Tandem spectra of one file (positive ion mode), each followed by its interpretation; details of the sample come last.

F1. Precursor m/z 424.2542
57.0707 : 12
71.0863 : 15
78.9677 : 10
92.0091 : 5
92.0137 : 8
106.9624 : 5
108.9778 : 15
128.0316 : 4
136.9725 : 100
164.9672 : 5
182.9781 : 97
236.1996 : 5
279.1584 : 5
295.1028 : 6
C20H42NO4S2+; most likely C20H38O4S2 as [M+NH4]+. No structure assigned. Elutes at 47.3 min.
Peak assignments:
  m/z 182.9781 C4H7O4S2+
  m/z 164.9672 C4H5O3S2+
  m/z 136.9725 C3H5O2S2+
  m/z 108.9778 C2H5OS2+
  m/z 106.9624 C2H3OS2+
  m/z 78.9677 CH3S2+
  m/z 71.0863 C5H11+
  m/z 57.0707 C4H9+
Ranked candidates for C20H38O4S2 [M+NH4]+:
  CCCCC(CC)COC(=O)CSSCC(=O)OCC(CC)CCCC: 21%
  CC(C)CCCCCOC(=O)CSSCC(=O)OCCCCCC(C)C: 7%
  octyl 2-[(2-octoxy-2-oxoethyl)disulfanyl]acetate, CCCCCCCCOC(=O)CSSCC(=O)OCCCCCCCC: 4%
  CCCCCC(CC)OC(=O)CSSCC(=O)OC(CC)CCCCC: 4%
  none of these: 64%

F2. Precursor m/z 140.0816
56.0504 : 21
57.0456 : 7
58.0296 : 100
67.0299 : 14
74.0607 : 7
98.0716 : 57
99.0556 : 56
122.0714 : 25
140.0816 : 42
The ion is C6H10N3O+. Elutes at 54.9 min.
Peak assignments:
  m/z 140.0816 precursor
  m/z 122.0714 C6H8N3+ (loss of H2O)
  m/z 99.0556 C4H7N2O+ (loss of C2H3N)
  m/z 98.0716 C4H8N3+ (loss of C2H2O)
  m/z 74.0607 C3H8NO+ (loss of C3H2N2)
  m/z 67.0299 C3H3N2+ (loss of C3H7NO)
  m/z 58.0296 C2H4NO+ (loss of C4H6N2)
  m/z 57.0456 C2H5N2+ (loss of C4H5NO)
  m/z 56.0504 C3H6N+ (loss of C3H4N2O)

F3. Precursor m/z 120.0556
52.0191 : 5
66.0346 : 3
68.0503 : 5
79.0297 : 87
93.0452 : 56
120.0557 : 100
The ion is C6H6N3+. Elutes at 54.9 min.
Peak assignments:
  m/z 120.0557 precursor
  m/z 93.0452 C5H5N2+ (loss of HCN)
  m/z 79.0297 C4H3N2+ (loss of C2H3N)
  m/z 52.0191 C3H2N+ (loss of C3H4N2)

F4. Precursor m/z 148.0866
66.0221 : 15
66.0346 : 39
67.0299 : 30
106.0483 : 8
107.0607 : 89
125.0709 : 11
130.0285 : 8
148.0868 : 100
The ion is C8H10N3+. Elutes at 54.9 min.
Peak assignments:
  m/z 148.0868 precursor
  m/z 107.0607 C6H7N2+ (loss of C2H3N)
  m/z 67.0299 C3H3N2+ (loss of C5H7N)
  m/z 66.0346 C4H4N+ (loss of C4H6N2)
  m/z 66.0221 C3H2N2+•

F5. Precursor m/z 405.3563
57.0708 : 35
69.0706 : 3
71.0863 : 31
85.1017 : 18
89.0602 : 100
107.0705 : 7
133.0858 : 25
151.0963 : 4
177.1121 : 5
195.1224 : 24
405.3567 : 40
C23H49O5+; most likely C23H48O5 as [M+H]+. No structure assigned. Likely class: Organooxygen compounds. Elutes at 45.7 min.
Peak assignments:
  m/z 405.3567 precursor
  m/z 195.1224 C8H19O5+
  m/z 107.0705 C4H11O3+
  m/z 85.1017 C6H13+
  m/z 71.0863 C5H11+
  m/z 57.0708 C4H9+
Ranked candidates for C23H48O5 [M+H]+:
  2-[2-[2-(2-pentadecoxyethoxy)ethoxy]ethoxy]ethanol, CCCCCCCCCCCCCCCOCCOCCOCCOCCO: 30%
  CC(C)CCCC(C)CCCC(C)CCOCCOCCOCCOCCO: 4%
  none of these: 66%

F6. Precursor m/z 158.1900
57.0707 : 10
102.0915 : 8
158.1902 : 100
The ion is C10H24N+. Likely class: Organonitrogen compounds. Elutes at 49.6 min.
Peak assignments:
  m/z 158.1902 precursor
  m/z 57.0707 C4H9+ (loss of C6H15N)

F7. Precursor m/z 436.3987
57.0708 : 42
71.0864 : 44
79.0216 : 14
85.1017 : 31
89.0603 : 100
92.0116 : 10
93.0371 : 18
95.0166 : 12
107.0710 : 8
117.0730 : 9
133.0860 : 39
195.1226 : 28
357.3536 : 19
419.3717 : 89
C24H54NO5+; most likely C24H50O5 as [M+NH4]+. No structure assigned. Likely class: Organooxygen compounds. Elutes at 47.7 min.
Peak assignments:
  m/z 195.1226 C8H19O5+
  m/z 107.0710 C4H11O3+
  m/z 85.1017 C6H13+
  m/z 71.0864 C5H11+
  m/z 57.0708 C4H9+
Ranked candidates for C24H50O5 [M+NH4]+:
  2-[2-[2-(2-hexadecoxyethoxy)ethoxy]ethoxy]ethanol, CCCCCCCCCCCCCCCCOCCOCCOCCOCCO: 49%
  none of these: 51%

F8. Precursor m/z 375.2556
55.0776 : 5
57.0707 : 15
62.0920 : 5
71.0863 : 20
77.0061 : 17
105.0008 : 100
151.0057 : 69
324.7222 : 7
C20H39O4S+; most likely C20H38O4S as [M+H]+. No structure assigned. Elutes at 46.1 min.
Peak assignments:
  m/z 151.0057 C4H7O4S+
  m/z 105.0008 C3H5O2S+
  m/z 77.0061 C2H5OS+
  m/z 71.0863 C5H11+
  m/z 57.0707 C4H9+

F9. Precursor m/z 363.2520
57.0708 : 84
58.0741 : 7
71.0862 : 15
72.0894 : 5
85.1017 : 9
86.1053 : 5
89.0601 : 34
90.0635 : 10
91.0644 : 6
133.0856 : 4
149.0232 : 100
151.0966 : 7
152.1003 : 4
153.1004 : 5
C22H35O4+; most likely C22H34O4 as [M+H]+. No structure assigned. Likely class: Benzene and substituted derivatives. Elutes at 45.9 min.
Peak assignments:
  m/z 151.0966 C6H15O4+
  m/z 149.0232 C8H5O3+
  m/z 85.1017 C6H13+
  m/z 71.0862 C5H11+
  m/z 57.0708 C4H9+
Ranked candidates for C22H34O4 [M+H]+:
  Diisoheptyl phthalate, CC(C)CCCCOC(=O)c1ccccc1C(=O)OCCCCC(C)C: 25%
  Diheptyl phthalate, CCCCCCCOC(=O)c1ccccc1C(=O)OCCCCCCC: 10%
  bis(2-ethylpentyl) benzene-1,2-dicarboxylate, CCCC(CC)COC(=O)c1ccccc1C(=O)OCC(CC)CCC: 3%
  bis(2,4-dimethylpentan-3-yl) benzene-1,2-dicarboxylate, CC(C)C(OC(=O)c1ccccc1C(=O)OC(C(C)C)C(C)C)C(C)C: 3%
  bis(3-ethylpentan-3-yl) benzene-1,2-dicarboxylate, CCC(CC)(CC)OC(=O)c1ccccc1C(=O)OC(CC)(CC)CC: 3%
  none of these: 56%

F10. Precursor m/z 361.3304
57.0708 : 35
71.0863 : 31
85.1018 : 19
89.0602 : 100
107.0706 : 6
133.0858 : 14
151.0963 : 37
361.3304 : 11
C21H45O4+; most likely C21H44O4 as [M+H]+. No structure assigned. Likely class: Organooxygen compounds. Elutes at 45.9 min.
Peak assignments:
  m/z 361.3304 precursor
  m/z 151.0963 C6H15O4+
  m/z 107.0706 C4H11O3+
  m/z 85.1018 C6H13+
  m/z 71.0863 C5H11+
  m/z 57.0708 C4H9+
Ranked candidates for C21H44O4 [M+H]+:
  2-[2-(2-pentadecoxyethoxy)ethoxy]ethanol, CCCCCCCCCCCCCCCOCCOCCOCCO: 60%
  none of these: 40%

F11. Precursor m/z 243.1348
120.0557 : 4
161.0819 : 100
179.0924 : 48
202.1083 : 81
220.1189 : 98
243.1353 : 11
The ion is C12H15N6+. Another ion of the same compound would help confirm this. Elutes at 54.9 min.
Peak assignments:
  m/z 243.1353 precursor
  m/z 202.1083 C10H12N5+ (loss of C2H3N)
  m/z 161.0819 C8H9N4+ (loss of C4H6N2)
  m/z 120.0557 C6H6N3+ (loss of C6H9N3)

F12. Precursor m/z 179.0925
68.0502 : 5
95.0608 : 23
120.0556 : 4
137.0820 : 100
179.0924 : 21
C8H11N4O+; most likely C8H10N4O as [M+H]+. No structure assigned. Elutes at 54.9 min.
Peak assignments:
  m/z 179.0924 precursor
  m/z 137.0820 C6H9N4+ (loss of C2H2O)
  m/z 95.0608 C5H7N2+ (loss of C3H4N2O)
  m/z 68.0502 C4H6N+ (loss of C4H5N3O)

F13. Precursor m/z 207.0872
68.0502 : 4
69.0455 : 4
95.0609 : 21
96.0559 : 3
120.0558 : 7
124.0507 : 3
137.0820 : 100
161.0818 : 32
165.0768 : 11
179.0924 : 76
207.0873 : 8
The ion is C9H11N4O2+. Elutes at 54.9 min.
Peak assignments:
  m/z 207.0873 precursor
  m/z 179.0924 C8H11N4O+ (loss of CO)
  m/z 165.0768 C7H9N4O+ (loss of C2H2O)
  m/z 161.0818 C8H9N4+ (loss of CH2O2)
  m/z 137.0820 C6H9N4+ (loss of C3H2O2)
  m/z 120.0558 C6H6N3+ (loss of C3H5NO2)
  m/z 95.0609 C5H7N2+ (loss of C4H4N2O2)
  m/z 68.0502 C4H6N+ (loss of C5H5N3O2)

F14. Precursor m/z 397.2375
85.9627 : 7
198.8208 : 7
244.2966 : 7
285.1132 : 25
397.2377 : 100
C20H38NaO4S+; most likely C20H38O4S as [M+Na]+. No structure assigned. Another ion of the same compound would help confirm this. Elutes at 46.1 min.
Peak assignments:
  m/z 397.2377 precursor
  m/z 285.1132 C12H22NaO4S+ (loss of C8H16)

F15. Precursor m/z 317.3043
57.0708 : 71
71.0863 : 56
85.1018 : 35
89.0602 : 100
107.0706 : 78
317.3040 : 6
C19H41O3+; most likely C19H40O3 as [M+H]+. No structure assigned. Elutes at 46.0 min.
Peak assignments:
  m/z 317.3040 precursor
  m/z 107.0706 C4H11O3+
  m/z 85.1018 C6H13+
  m/z 71.0863 C5H11+
  m/z 57.0708 C4H9+
Ranked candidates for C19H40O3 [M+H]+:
  2-(2-pentadecoxyethoxy)ethanol, CCCCCCCCCCCCCCCOCCOCCO: 25%
  CC(C)CCCCCCCCCCCCOCCOCCO (in silico): 4%
  2-[2-(3,7,11-trimethyldodecoxy)ethoxy]ethanol, CC(C)CCCC(C)CCCC(C)CCOCCOCCO: 3%
  none of these: 68%

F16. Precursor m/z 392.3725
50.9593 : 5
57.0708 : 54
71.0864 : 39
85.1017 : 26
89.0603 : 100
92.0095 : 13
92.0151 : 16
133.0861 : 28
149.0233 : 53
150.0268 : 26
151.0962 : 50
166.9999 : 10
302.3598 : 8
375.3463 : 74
C22H50NO4+; most likely C22H46O4 as [M+NH4]+. No structure assigned. Elutes at 48.0 min.
Peak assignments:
  m/z 151.0962 C6H15O4+
  m/z 85.1017 C6H13+
  m/z 71.0864 C5H11+
  m/z 57.0708 C4H9+
Ranked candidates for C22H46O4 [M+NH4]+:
  2-[2-(2-hexadecoxyethoxy)ethoxy]ethanol, CCCCCCCCCCCCCCCCOCCOCCOCCO: 52%
  2-[2-[2-(2-hexyldecoxy)ethoxy]ethoxy]ethanol, CCCCCCCCC(CCCCCC)COCCOCCOCCO: 4%
  CC(C)CCCCCCCCCCCCCOCCOCCOCCO (in silico): 3%
  none of these: 41%

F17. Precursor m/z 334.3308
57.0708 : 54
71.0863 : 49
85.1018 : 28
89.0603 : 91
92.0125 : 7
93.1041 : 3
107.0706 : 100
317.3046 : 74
C19H44NO3+; most likely C19H40O3 as [M+NH4]+. No structure assigned. Likely class: Organooxygen compounds. Elutes at 46.1 min.
Peak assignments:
  m/z 107.0706 C4H11O3+
  m/z 85.1018 C6H13+
  m/z 71.0863 C5H11+
  m/z 57.0708 C4H9+
Ranked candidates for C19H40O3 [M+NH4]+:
  2-(2-pentadecoxyethoxy)ethanol, CCCCCCCCCCCCCCCOCCOCCO: 38%
  CC(C)CCCCCCCCCCCCOCCOCCO (in silico): 6%
  2-[2-(3,7,11-trimethyldodecoxy)ethoxy]ethanol, CC(C)CCCC(C)CCCC(C)CCOCCOCCO: 4%
  none of these: 52%

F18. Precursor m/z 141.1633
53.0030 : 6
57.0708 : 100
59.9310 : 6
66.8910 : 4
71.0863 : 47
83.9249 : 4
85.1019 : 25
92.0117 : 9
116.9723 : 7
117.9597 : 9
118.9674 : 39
The ion is C10H21+. Elutes at 54.6 min.
Peak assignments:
  m/z 85.1019 C6H13+ (loss of C4H8)
  m/z 71.0863 C5H11+ (loss of C5H10)
  m/z 57.0708 C4H9+ (loss of C6H12)

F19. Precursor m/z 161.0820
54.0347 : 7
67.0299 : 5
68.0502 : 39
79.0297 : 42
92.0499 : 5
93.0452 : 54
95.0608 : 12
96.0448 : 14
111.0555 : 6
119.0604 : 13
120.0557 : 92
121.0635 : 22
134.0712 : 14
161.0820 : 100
The ion is C8H9N4+. Elutes at 54.8 min.
Peak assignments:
  m/z 161.0820 precursor
  m/z 134.0712 C7H8N3+ (loss of HCN)
  m/z 121.0635 C6H7N3+•
  m/z 120.0557 C6H6N3+ (loss of C2H3N)
  m/z 119.0604 C7H7N2+ (loss of CH2N2)
  m/z 95.0608 C5H7N2+ (loss of C3H2N2)
  m/z 93.0452 C5H5N2+ (loss of C3H4N2)
  m/z 92.0499 C6H6N+ (loss of C2H3N3)
  m/z 79.0297 C4H3N2+ (loss of C4H6N2)
  m/z 68.0502 C4H6N+ (loss of C4H3N3)
  m/z 67.0299 C3H3N2+ (loss of C5H6N2)
  m/z 54.0347 C3H4N+ (loss of C5H5N3)

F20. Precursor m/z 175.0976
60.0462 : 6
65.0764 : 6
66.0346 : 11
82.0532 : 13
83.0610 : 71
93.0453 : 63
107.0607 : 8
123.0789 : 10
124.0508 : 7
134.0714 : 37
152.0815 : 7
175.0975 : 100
The ion is C9H11N4+. Elutes at 54.9 min.
Peak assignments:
  m/z 175.0975 precursor
  m/z 134.0714 C7H8N3+ (loss of C2H3N)
  m/z 123.0789 C6H9N3+•
  m/z 107.0607 C6H7N2+ (loss of C3H4N2)
  m/z 93.0453 C5H5N2+ (loss of C4H6N2)
  m/z 83.0610 C4H7N2+ (loss of C5H4N2)
  m/z 66.0346 C4H4N+ (loss of C5H7N3)

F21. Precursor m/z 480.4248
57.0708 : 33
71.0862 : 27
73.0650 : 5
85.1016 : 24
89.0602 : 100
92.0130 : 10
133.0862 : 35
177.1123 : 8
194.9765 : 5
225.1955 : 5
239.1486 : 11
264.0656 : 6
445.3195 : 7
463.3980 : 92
C26H58NO6+; most likely C26H54O6 as [M+NH4]+. No structure assigned. Likely class: Organooxygen compounds. Elutes at 47.8 min.
Peak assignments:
  m/z 239.1486 C10H23O6+
  m/z 85.1016 C6H13+
  m/z 73.0650 C4H9O+
  m/z 71.0862 C5H11+
  m/z 57.0708 C4H9+
Ranked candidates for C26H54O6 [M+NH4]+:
  2-[2-[2-[2-(2-hexadecoxyethoxy)ethoxy]ethoxy]ethoxy]ethanol, CCCCCCCCCCCCCCCCOCCOCCOCCOCCOCCO: 48%
  none of these: 52%

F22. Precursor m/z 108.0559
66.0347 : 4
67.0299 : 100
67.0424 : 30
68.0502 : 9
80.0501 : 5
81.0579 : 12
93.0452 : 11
The ion is C5H6N3+. Elutes at 54.9 min.
Peak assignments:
  m/z 68.0502 C4H6N+ (loss of CN2)
  m/z 67.0299 C3H3N2+ (loss of C2H3N)

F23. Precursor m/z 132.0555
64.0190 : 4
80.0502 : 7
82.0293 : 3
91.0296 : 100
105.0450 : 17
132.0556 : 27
The ion is C7H6N3+. Elutes at 54.9 min.
Peak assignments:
  m/z 132.0556 precursor
  m/z 105.0450 C6H5N2+ (loss of HCN)
  m/z 91.0296 C5H3N2+ (loss of C2H3N)

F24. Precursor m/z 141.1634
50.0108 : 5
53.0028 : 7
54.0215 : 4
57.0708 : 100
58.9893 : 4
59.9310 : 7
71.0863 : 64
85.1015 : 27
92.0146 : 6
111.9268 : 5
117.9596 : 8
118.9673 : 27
The ion is C10H21+. Elutes at 54.2 min.
Peak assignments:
  m/z 85.1015 C6H13+ (loss of C4H8)
  m/z 71.0863 C5H11+ (loss of C5H10)
  m/z 57.0708 C4H9+ (loss of C6H12)

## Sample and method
MS platform: Q Exactive
Study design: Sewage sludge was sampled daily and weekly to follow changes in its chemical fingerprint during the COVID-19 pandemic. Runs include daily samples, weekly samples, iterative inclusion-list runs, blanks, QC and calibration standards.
Material: sewage sludge
Method: iterative inclusion list acquisition
Dataset: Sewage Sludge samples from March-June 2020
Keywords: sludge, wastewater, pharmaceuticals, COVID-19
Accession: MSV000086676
